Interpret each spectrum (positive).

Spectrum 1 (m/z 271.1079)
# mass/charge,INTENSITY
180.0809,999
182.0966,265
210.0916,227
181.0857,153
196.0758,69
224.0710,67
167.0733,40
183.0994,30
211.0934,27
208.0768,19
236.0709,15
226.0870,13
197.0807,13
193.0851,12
[M+H]+ of 10,11-Dihydro-10,11-dihydroxycarbamazepine (C15H14N2O3); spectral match. c1cccc2c1N(C(N)=O)c1ccccc1C(O)C2O. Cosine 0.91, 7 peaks. RT = 158 s

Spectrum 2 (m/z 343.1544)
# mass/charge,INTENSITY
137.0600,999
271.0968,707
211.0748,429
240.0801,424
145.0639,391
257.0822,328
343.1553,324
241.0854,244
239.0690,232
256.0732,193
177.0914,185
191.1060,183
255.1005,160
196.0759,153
Main product ions: 271.0968 C16H15O4+, 137.0600 C8H9O2+. The ion is C20H23O5+. (p = 0.99). RT = 166 s

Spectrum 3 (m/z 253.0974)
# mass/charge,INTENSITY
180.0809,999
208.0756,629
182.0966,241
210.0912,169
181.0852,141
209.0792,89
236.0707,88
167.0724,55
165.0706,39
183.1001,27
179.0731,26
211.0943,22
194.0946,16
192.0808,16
Neutral losses: CH3NO (formamide (or NH3 + CO)) to 208.0756. [M+H]+ of Oxcarbazepine (C15H12N2O2); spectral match. NC(=O)N1c2ccccc2CC(=O)c2ccccc21 No standard was run, so an isomer is possible. RT = 173 s

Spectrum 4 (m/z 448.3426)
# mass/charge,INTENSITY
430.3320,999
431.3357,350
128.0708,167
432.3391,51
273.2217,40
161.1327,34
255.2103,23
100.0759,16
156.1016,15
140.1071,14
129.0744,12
Assigned ions: 430.3320 C27H44NO3+, 128.0708 C6H10NO2+. The ion is C27H46NO4+. Class: Steroids and steroid derivatives. (p = 1.00). RT = 174 s

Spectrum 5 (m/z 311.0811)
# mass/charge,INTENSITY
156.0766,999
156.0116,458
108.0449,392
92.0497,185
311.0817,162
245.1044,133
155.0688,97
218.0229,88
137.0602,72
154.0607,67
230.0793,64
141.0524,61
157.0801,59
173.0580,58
The ion is C12H15N4O4S+. (p = 1.00). RT = 174 s

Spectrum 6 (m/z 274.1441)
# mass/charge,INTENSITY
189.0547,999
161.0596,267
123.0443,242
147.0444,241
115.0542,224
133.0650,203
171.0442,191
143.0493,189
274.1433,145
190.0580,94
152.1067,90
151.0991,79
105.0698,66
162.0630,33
Fragment formulas: 189.0547 C11H9O3+, 161.0596 C10H9O2+, 123.0443 C7H7O2+. The ion is C16H20NO3+. (p = 1.00). RT = 182 s

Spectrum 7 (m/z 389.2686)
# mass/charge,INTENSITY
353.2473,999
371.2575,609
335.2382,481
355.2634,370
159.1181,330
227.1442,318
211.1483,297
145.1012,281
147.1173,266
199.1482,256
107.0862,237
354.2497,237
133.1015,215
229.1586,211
The ion is C24H37O4+. (p = 1.00). RT = 188 s

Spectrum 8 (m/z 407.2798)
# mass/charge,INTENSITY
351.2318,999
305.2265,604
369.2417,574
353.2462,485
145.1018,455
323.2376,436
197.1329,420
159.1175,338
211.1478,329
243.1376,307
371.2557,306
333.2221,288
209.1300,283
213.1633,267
Fragment formulas: 323.2376 C23H31O+, 305.2265 C23H29+, 211.1478 C16H19+, 197.1329 C15H17+, 159.1175 C12H15+, 145.1018 C11H13+. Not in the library, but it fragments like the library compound (CCOC(=O)CCC(C)C1CCC2C3C(O)CC4CC(=O)CCC4(C)C3CC(=O)C12C) offset by -26.0157 = -C2H2. (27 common, 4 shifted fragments) Likely C24H38O5, observed as [M+H]+. The formula is firmer than the structure. RT = 189 s
